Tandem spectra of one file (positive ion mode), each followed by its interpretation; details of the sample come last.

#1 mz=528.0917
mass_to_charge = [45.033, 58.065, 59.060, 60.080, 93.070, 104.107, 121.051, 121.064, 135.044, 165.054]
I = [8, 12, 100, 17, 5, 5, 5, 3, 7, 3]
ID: Best formula C18H15F2N7O10 as [M+H]+; not identified further. RT = 4.9 min.
Peaks:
45.033: C2H5O+
58.065: C3H8N+
59.060: C2H7N2+
60.080: C3H10N+
93.070: C7H9+
121.051: C5H5N4+
135.044: C8H7O2+

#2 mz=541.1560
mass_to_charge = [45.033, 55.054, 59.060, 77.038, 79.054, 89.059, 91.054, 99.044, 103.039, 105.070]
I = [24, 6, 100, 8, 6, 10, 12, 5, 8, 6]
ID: Level 4: C24H20F3N8O4+. RT = 6.8 min.
Peaks:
45.033: C2H5O+
55.054: C4H7+
59.060: C2H7N2+
77.038: C6H5+
79.054: C6H7+
91.054: C7H7+
99.044: C5H7O2+
103.039: C4H7O3+
105.070: C8H9+

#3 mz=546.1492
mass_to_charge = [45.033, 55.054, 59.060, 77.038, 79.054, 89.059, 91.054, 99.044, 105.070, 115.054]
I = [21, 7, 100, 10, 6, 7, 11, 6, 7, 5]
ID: C27H19F3N7O3+ fits the precursor and fragments; [M+H]+ of C27H18F3N7O3. Structure not assigned. RT = 7.2 min.
Peaks:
45.033: C2H5O+
55.054: C4H7+
59.060: C2H7N2+
77.038: C6H5+
79.054: C6H7+
91.054: C7H7+
99.044: C5H7O2+
105.070: C8H9+
115.054: C9H7+

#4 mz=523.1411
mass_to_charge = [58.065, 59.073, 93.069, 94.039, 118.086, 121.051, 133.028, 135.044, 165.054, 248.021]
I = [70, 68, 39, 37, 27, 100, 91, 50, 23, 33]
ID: Best formula C20H21F2N8O5P as [M+H]+; not identified further. RT = 0.7 min.
Peaks:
58.065: C3H8N+
93.069: C7H9+
94.039: C4H4N3+
118.086: C5H12NO2+

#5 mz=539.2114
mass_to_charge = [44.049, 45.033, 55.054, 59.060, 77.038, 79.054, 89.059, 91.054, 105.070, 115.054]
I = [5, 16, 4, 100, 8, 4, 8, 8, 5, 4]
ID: Level 4: C26H25F3N8O2 | [M+H]+. RT = 6.5 min.
Peaks:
44.049: C2H6N+
45.033: C2H5O+
55.054: C4H7+
59.060: C2H7N2+
77.038: C6H5+
79.054: C6H7+
91.054: C7H7+
105.070: C8H9+

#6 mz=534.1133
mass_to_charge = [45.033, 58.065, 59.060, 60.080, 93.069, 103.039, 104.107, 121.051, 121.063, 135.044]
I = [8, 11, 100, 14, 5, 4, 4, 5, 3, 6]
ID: Formula C25H14F3N7O4 ([M+H]+), rings plus double bonds: 21. No structure assigned. RT = 5.0 min.
Peaks:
45.033: C2H5O+
93.069: C7H9+
121.051: C5H5N4+
135.044: C8H7O2+

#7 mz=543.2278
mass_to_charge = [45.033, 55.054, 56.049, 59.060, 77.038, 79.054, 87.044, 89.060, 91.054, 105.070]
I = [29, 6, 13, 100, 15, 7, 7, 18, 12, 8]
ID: Formula only (level 4): C25H28F2N8O4, [M+H]+. RT = 7.3 min.
Peaks:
45.033: C2H5O+
55.054: C4H7+
56.049: C3H6N+
59.060: C2H7N2+
77.038: C6H5+
79.054: C6H7+
87.044: C4H7O2+
91.054: C7H7+
105.070: C8H9+

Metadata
Organism listed for the study: Water
Study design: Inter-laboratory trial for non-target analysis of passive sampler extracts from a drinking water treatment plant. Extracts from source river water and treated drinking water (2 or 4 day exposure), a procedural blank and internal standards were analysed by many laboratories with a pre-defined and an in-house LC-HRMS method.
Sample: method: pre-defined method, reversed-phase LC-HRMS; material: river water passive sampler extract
